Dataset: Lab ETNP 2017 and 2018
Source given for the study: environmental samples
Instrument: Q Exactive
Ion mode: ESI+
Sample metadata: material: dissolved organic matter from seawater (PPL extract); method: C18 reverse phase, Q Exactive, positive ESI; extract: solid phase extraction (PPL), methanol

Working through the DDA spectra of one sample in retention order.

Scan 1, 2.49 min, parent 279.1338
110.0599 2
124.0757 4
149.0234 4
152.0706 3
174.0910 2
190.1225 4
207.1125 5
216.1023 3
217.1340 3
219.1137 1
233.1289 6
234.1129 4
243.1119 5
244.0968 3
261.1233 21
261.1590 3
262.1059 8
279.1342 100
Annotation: The ion is C14H19N2O4+.
Peak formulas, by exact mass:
279.1342: C14H19N2O4+ (precursor)
261.1233: C14H17N2O3+
244.0968: C14H14NO3+
243.1119: C14H15N2O2+
234.1129: C13H16NO3+
233.1289: C13H17N2O2+
219.1137: C12H15N2O2+
217.1340: C13H17N2O+
216.1023: C13H14NO2+
207.1125: C11H15N2O2+
190.1225: C12H16NO+
174.0910: C11H12NO+
152.0706: C8H10NO2+
149.0234: C8H5O3+
124.0757: C7H10NO+
110.0599: C6H8NO+

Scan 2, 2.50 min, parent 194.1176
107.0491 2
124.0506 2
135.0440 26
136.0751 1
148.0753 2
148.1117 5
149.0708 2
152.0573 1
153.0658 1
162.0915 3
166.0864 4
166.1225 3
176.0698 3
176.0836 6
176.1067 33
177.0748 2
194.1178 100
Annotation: Ion C11H16NO2+, likely [M+H]+ of C11H15NO2; structure open.
Peak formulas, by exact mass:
194.1178: C11H16NO2+ (precursor)
176.1067: C11H14NO+
176.0836: C11H12O2+•
166.1225: C10H16NO+
166.0864: C9H12NO2+
162.0915: C10H12NO+
148.1117: C10H14N+
148.0753: C9H10NO+
135.0440: C8H7O2+
107.0491: C7H7O+

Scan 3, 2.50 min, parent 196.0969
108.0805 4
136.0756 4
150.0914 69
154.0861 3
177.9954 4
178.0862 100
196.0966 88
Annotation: The ion is C10H14NO3+.
Peak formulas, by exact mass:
196.0966: C10H14NO3+ (precursor)
178.0862: C10H12NO2+
150.0914: C9H12NO+

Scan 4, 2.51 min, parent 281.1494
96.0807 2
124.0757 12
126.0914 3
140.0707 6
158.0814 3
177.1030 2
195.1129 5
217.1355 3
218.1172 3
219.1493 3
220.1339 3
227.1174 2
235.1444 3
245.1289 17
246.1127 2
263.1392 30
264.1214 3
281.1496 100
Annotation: The ion is C14H21N2O4+.
Peak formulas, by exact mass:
281.1496: C14H21N2O4+ (precursor)
263.1392: C14H19N2O3+
246.1127: C14H16NO3+
245.1289: C14H17N2O2+
235.1444: C13H19N2O2+
227.1174: C14H15N2O+
220.1339: C13H18NO2+
219.1493: C13H19N2O+
218.1172: C13H16NO2+
195.1129: C10H15N2O2+
177.1030: C10H13N2O+
158.0814: C7H12NO3+
140.0707: C7H10NO2+
126.0914: C7H12NO+
124.0757: C7H10NO+
96.0807: C6H10N+

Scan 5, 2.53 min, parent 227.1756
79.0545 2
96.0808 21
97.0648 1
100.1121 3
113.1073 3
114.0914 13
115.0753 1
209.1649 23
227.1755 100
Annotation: The ion is C12H23N2O2+.
Peak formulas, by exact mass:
227.1755: C12H23N2O2+ (precursor)
209.1649: C12H21N2O+
114.0914: C6H12NO+
113.1073: C6H13N2+
100.1121: C6H14N+
97.0648: C6H9O+
96.0808: C6H10N+
79.0545: C6H7+

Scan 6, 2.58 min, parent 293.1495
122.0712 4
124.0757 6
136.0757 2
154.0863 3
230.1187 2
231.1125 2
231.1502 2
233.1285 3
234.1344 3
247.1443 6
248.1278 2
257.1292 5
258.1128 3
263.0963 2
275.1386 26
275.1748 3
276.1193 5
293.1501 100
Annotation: The ion is C15H21N2O4+.
Peak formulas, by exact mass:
293.1501: C15H21N2O4+ (precursor)
275.1386: C15H19N2O3+
258.1128: C15H16NO3+
257.1292: C15H17N2O2+
248.1278: C14H18NO3+
247.1443: C14H19N2O2+
233.1285: C13H17N2O2+
231.1502: C14H19N2O+
231.1125: C13H15N2O2+
154.0863: C8H12NO2+
136.0757: C8H10NO+
124.0757: C7H10NO+

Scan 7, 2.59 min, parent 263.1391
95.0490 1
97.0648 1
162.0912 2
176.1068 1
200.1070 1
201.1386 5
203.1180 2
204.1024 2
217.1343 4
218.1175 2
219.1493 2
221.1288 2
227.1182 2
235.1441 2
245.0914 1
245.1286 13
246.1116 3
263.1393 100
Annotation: The ion is C14H19N2O3+. This ion alone may not settle the call.
Peak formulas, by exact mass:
263.1393: C14H19N2O3+ (precursor)
246.1116: C14H16NO3+
245.1286: C14H17N2O2+
235.1441: C13H19N2O2+
227.1182: C14H15N2O+
221.1288: C12H17N2O2+
219.1493: C13H19N2O+
218.1175: C13H16NO2+
217.1343: C13H17N2O+
204.1024: C12H14NO2+
203.1180: C12H15N2O+
201.1386: C13H17N2+
200.1070: C13H14NO+
176.1068: C11H14NO+
162.0912: C10H12NO+
97.0648: C6H9O+
95.0490: C6H7O+

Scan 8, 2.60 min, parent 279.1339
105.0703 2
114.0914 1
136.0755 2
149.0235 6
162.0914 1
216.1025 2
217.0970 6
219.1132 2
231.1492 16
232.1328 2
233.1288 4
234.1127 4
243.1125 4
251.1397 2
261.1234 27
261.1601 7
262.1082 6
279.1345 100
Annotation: Ion C14H19N2O4+, likely [M+H]+ of C14H18N2O4; structure open.
Peak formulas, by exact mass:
279.1345: C14H19N2O4+ (precursor)
262.1082: C14H16NO4+
261.1234: C14H17N2O3+
251.1397: C13H19N2O3+
243.1125: C14H15N2O2+
234.1127: C13H16NO3+
233.1288: C13H17N2O2+
219.1132: C12H15N2O2+
217.0970: C12H13N2O2+
216.1025: C13H14NO2+
162.0914: C10H12NO+
149.0235: C8H5O3+
136.0755: C8H10NO+
114.0914: C6H12NO+
105.0703: C8H9+

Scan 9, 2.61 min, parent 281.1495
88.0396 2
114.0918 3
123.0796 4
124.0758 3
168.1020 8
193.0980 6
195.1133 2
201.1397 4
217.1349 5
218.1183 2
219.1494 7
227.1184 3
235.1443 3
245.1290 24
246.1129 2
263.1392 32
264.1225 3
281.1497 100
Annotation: The ion is C14H21N2O4+.
Peak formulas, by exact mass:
281.1497: C14H21N2O4+ (precursor)
264.1225: C14H18NO4+
263.1392: C14H19N2O3+
246.1129: C14H16NO3+
245.1290: C14H17N2O2+
235.1443: C13H19N2O2+
227.1184: C14H15N2O+
219.1494: C13H19N2O+
218.1183: C13H16NO2+
195.1133: C10H15N2O2+
193.0980: C10H13N2O2+
168.1020: C9H14NO2+
124.0758: C7H10NO+
123.0796: C8H11O+
114.0918: C6H12NO+
88.0396: C3H6NO2+

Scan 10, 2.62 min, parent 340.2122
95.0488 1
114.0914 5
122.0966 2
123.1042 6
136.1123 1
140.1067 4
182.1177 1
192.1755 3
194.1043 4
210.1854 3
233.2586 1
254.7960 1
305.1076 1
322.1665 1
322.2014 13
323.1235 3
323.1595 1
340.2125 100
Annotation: Tentative composition C18H30NO5+.
Peak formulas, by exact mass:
340.2125: C18H30NO5+ (precursor)
322.2014: C18H28NO4+
210.1854: C13H24NO+
192.1755: C13H22N+
140.1067: C8H14NO+
136.1123: C9H14N+
122.0966: C8H12N+
114.0914: C6H12NO+
95.0488: C6H7O+

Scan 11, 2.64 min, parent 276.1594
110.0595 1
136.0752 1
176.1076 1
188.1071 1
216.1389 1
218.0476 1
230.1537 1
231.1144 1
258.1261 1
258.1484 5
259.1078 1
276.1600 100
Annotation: The ion is C16H22NO3+.
Candidates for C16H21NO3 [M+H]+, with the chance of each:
CC1=C2CC3(C)C(=CC(O)C(O)C3C)C=C2N(C)C1=O: 0.29
Annotine, CC12CC34C5CCCN3CC=CC4(O)C1CC5OC2=O: 0.07
CCC1C2=C3C(CC(=O)N3CCCC2)C2CC(=O)OC12: 0.07
CC1CC(=O)N2C=CCC3=C(CCC2)C(CC3=O)C1O (in silico): 0.05
other: 0.52
Peak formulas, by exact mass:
276.1600: C16H22NO3+ (precursor)
258.1484: C16H20NO2+
230.1537: C15H20NO+
216.1389: C14H18NO+
188.1071: C12H14NO+
176.1076: C11H14NO+
136.0752: C8H10NO+
110.0595: C6H8NO+

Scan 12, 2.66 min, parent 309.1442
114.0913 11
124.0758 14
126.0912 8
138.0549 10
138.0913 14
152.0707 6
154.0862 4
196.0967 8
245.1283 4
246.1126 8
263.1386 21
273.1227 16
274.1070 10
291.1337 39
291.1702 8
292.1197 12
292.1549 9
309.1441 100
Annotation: The ion is C15H21N2O5+.
Peak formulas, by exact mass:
309.1441: C15H21N2O5+ (precursor)
291.1337: C15H19N2O4+
274.1070: C15H16NO4+
273.1227: C15H17N2O3+
263.1386: C14H19N2O3+
246.1126: C14H16NO3+
245.1283: C14H17N2O2+
196.0967: C10H14NO3+
154.0862: C8H12NO2+
152.0707: C8H10NO2+
138.0913: C8H12NO+
138.0549: C7H8NO2+
126.0912: C7H12NO+
124.0758: C7H10NO+
114.0913: C6H12NO+

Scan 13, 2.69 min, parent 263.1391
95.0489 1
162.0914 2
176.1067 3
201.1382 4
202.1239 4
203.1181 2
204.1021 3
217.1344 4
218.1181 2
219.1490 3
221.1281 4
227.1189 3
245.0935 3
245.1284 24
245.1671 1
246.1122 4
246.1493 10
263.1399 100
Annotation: The ion is C14H19N2O3+.
Peak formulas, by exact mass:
263.1399: C14H19N2O3+ (precursor)
246.1122: C14H16NO3+
245.1284: C14H17N2O2+
227.1189: C14H15N2O+
221.1281: C12H17N2O2+
219.1490: C13H19N2O+
218.1181: C13H16NO2+
217.1344: C13H17N2O+
204.1021: C12H14NO2+
203.1181: C12H15N2O+
201.1382: C13H17N2+
176.1067: C11H14NO+
162.0914: C10H12NO+

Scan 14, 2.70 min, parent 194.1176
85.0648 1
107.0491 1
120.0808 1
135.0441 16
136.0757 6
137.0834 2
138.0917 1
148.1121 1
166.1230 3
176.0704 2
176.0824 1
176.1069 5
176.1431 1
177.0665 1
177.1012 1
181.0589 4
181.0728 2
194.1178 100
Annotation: The ion is C11H16NO2+.
Peak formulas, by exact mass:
194.1178: C11H16NO2+ (precursor)
176.1069: C11H14NO+
166.1230: C10H16NO+
148.1121: C10H14N+
137.0834: C8H11NO+•
136.0757: C8H10NO+
135.0441: C8H7O2+
120.0808: C8H10N+
107.0491: C7H7O+
85.0648: C5H9O+

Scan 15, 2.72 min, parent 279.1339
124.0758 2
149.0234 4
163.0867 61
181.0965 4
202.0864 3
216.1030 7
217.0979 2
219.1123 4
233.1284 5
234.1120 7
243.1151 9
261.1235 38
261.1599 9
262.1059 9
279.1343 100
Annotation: The ion is C14H19N2O4+.
Peak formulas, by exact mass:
279.1343: C14H19N2O4+ (precursor)
261.1235: C14H17N2O3+
234.1120: C13H16NO3+
233.1284: C13H17N2O2+
219.1123: C12H15N2O2+
202.0864: C12H12NO2+
181.0965: C9H13N2O2+
163.0867: C9H11N2O+
149.0234: C8H5O3+

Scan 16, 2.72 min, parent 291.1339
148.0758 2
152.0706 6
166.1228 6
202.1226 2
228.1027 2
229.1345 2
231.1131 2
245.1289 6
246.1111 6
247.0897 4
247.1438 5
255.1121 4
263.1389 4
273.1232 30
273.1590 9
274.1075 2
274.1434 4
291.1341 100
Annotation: The ion is C15H19N2O4+.
Peak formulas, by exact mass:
291.1341: C15H19N2O4+ (precursor)
274.1075: C15H16NO4+
273.1232: C15H17N2O3+
263.1389: C14H19N2O3+
255.1121: C15H15N2O2+
247.1438: C14H19N2O2+
245.1289: C14H17N2O2+
231.1131: C13H15N2O2+
229.1345: C14H17N2O+
228.1027: C14H14NO2+
202.1226: C13H16NO+
166.1228: C10H16NO+
152.0706: C8H10NO2+
148.0758: C9H10NO+

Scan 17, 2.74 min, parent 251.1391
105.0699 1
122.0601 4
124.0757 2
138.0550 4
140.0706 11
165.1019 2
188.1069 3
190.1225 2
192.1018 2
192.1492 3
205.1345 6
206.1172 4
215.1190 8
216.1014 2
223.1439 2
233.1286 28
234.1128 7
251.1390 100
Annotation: Ion C13H19N2O3+, likely [M+H]+ of C13H18N2O3; structure open.
Peak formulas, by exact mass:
251.1390: C13H19N2O3+ (precursor)
234.1128: C13H16NO3+
233.1286: C13H17N2O2+
223.1439: C12H19N2O2+
216.1014: C13H14NO2+
206.1172: C12H16NO2+
205.1345: C12H17N2O+
192.1018: C11H14NO2+
190.1225: C12H16NO+
188.1069: C12H14NO+
165.1019: C9H13N2O+
140.0706: C7H10NO2+
138.0550: C7H8NO2+
124.0757: C7H10NO+
122.0601: C7H8NO+

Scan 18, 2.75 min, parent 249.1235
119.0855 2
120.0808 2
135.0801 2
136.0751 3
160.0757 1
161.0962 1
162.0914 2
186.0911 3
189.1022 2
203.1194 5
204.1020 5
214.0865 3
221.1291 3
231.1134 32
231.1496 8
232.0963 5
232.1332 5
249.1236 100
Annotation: The ion is C13H17N2O3+.
Peak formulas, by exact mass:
249.1236: C13H17N2O3+ (precursor)
232.0963: C13H14NO3+
231.1134: C13H15N2O2+
221.1291: C12H17N2O2+
214.0865: C13H12NO2+
204.1020: C12H14NO2+
189.1022: C11H13N2O+
186.0911: C12H12NO+
162.0914: C10H12NO+
161.0962: C11H13O+
160.0757: C10H10NO+
136.0751: C8H10NO+
135.0801: C9H11O+
120.0808: C8H10N+
119.0855: C9H11+

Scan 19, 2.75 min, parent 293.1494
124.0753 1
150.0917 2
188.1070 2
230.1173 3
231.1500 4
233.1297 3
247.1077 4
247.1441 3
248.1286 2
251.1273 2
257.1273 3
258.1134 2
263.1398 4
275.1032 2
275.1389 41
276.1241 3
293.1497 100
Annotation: The ion is C15H21N2O4+.
Peak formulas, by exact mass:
293.1497: C15H21N2O4+ (precursor)
275.1389: C15H19N2O3+
263.1398: C14H19N2O3+
258.1134: C15H16NO3+
251.1273: C14H19O4+
248.1286: C14H18NO3+
247.1441: C14H19N2O2+
247.1077: C13H15N2O3+
231.1500: C14H19N2O+
230.1173: C14H16NO2+
188.1070: C12H14NO+
150.0917: C9H12NO+

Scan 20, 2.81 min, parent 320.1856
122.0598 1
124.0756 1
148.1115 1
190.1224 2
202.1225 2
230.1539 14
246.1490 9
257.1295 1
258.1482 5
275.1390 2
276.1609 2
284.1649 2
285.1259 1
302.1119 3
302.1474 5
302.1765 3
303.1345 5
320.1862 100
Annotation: The ion is C18H26NO4+.
Peak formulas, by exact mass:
320.1862: C18H26NO4+ (precursor)
284.1649: C18H22NO2+
258.1482: C16H20NO2+
246.1490: C15H20NO2+
230.1539: C15H20NO+
202.1225: C13H16NO+
190.1224: C12H16NO+
148.1115: C10H14N+
124.0756: C7H10NO+
122.0598: C7H8NO+

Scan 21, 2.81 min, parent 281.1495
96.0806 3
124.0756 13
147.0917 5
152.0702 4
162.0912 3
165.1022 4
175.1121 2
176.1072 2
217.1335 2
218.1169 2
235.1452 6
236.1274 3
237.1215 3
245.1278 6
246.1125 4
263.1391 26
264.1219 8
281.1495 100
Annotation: The ion is C14H21N2O4+.
Peak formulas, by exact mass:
281.1495: C14H21N2O4+ (precursor)
263.1391: C14H19N2O3+
246.1125: C14H16NO3+
245.1278: C14H17N2O2+
236.1274: C13H18NO3+
218.1169: C13H16NO2+
217.1335: C13H17N2O+
176.1072: C11H14NO+
175.1121: C12H15O+
165.1022: C9H13N2O+
162.0912: C10H12NO+
152.0702: C8H10NO2+
147.0917: C9H11N2+
124.0756: C7H10NO+
96.0806: C6H10N+

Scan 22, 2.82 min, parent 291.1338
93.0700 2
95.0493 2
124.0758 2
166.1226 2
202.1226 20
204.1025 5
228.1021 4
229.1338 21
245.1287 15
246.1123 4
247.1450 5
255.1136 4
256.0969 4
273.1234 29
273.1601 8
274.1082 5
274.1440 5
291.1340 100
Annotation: The ion is C15H19N2O4+.
Peak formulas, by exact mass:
291.1340: C15H19N2O4+ (precursor)
274.1082: C15H16NO4+
273.1234: C15H17N2O3+
256.0969: C15H14NO3+
255.1136: C15H15N2O2+
247.1450: C14H19N2O2+
246.1123: C14H16NO3+
245.1287: C14H17N2O2+
229.1338: C14H17N2O+
228.1021: C14H14NO2+
204.1025: C12H14NO2+
202.1226: C13H16NO+
166.1226: C10H16NO+
124.0758: C7H10NO+
95.0493: C6H7O+
93.0700: C7H9+

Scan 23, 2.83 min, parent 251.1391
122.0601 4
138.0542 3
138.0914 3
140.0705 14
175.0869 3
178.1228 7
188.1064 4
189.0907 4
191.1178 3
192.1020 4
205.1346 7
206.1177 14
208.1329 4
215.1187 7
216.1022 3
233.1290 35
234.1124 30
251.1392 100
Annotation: The ion is C13H19N2O3+.
Peak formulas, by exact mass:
251.1392: C13H19N2O3+ (precursor)
234.1124: C13H16NO3+
233.1290: C13H17N2O2+
216.1022: C13H14NO2+
215.1187: C13H15N2O+
208.1329: C12H18NO2+
206.1177: C12H16NO2+
192.1020: C11H14NO2+
191.1178: C11H15N2O+
189.0907: C12H13O2+
188.1064: C12H14NO+
178.1228: C11H16NO+
175.0869: C10H11N2O+
140.0705: C7H10NO2+
138.0914: C8H12NO+
138.0542: C7H8NO2+
122.0601: C7H8NO+

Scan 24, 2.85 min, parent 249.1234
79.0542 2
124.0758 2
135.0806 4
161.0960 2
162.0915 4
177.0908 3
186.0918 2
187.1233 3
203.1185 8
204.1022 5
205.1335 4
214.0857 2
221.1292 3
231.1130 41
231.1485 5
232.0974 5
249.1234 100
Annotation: The ion is C13H17N2O3+.
Peak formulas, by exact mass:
249.1234: C13H17N2O3+ (precursor)
232.0974: C13H14NO3+
231.1130: C13H15N2O2+
221.1292: C12H17N2O2+
214.0857: C13H12NO2+
205.1335: C12H17N2O+
204.1022: C12H14NO2+
203.1185: C12H15N2O+
187.1233: C12H15N2+
186.0918: C12H12NO+
177.0908: C11H13O2+
162.0915: C10H12NO+
161.0960: C11H13O+
135.0806: C9H11O+
124.0758: C7H10NO+
79.0542: C6H7+

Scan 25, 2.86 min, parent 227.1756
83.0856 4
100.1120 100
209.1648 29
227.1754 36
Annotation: The ion is C12H23N2O2+.
Peak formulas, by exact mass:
227.1754: C12H23N2O2+ (precursor)
209.1648: C12H21N2O+
100.1120: C6H14N+
83.0856: C6H11+

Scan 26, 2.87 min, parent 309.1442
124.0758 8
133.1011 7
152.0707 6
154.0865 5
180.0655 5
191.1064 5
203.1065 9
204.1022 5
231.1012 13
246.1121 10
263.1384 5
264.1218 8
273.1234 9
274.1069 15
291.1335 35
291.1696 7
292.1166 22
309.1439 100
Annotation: The ion is C15H21N2O5+.
Peak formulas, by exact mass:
309.1439: C15H21N2O5+ (precursor)
291.1335: C15H19N2O4+
274.1069: C15H16NO4+
273.1234: C15H17N2O3+
263.1384: C14H19N2O3+
246.1121: C14H16NO3+
231.1012: C14H15O3+
204.1022: C12H14NO2+
203.1065: C13H15O2+
191.1064: C12H15O2+
180.0655: C9H10NO3+
154.0865: C8H12NO2+
152.0707: C8H10NO2+
124.0758: C7H10NO+

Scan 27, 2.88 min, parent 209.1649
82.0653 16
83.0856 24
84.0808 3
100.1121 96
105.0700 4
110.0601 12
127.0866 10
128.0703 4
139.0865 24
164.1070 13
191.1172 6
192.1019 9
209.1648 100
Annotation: The ion is C12H21N2O+.
Peak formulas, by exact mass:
209.1648: C12H21N2O+ (precursor)
164.1070: C10H14NO+
139.0865: C7H11N2O+
127.0866: C6H11N2O+
110.0601: C6H8NO+
105.0700: C8H9+
100.1121: C6H14N+
83.0856: C6H11+
82.0653: C5H8N+

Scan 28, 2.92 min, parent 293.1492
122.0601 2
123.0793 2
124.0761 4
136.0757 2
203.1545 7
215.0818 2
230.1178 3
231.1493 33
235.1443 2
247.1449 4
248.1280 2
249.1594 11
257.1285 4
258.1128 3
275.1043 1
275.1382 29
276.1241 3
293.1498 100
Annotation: Ion C15H21N2O4+, likely [M+H]+ of C15H20N2O4; structure open.
Peak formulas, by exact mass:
293.1498: C15H21N2O4+ (precursor)
275.1382: C15H19N2O3+
258.1128: C15H16NO3+
257.1285: C15H17N2O2+
249.1594: C14H21N2O2+
248.1280: C14H18NO3+
247.1449: C14H19N2O2+
235.1443: C13H19N2O2+
231.1493: C14H19N2O+
230.1178: C14H16NO2+
215.0818: C12H11N2O2+
203.1545: C13H19N2+
136.0757: C8H10NO+
124.0761: C7H10NO+
122.0601: C7H8NO+

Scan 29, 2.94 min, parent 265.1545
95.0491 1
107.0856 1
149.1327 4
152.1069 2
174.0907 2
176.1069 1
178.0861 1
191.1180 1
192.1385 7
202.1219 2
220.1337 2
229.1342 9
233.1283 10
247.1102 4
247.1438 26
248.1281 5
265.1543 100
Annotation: The ion is C14H21N2O3+.
Peak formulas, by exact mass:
265.1543: C14H21N2O3+ (precursor)
248.1281: C14H18NO3+
247.1438: C14H19N2O2+
233.1283: C13H17N2O2+
229.1342: C14H17N2O+
220.1337: C13H18NO2+
202.1219: C13H16NO+
192.1385: C12H18NO+
191.1180: C11H15N2O+
174.0907: C11H12NO+
152.1069: C9H14NO+
149.1327: C11H17+
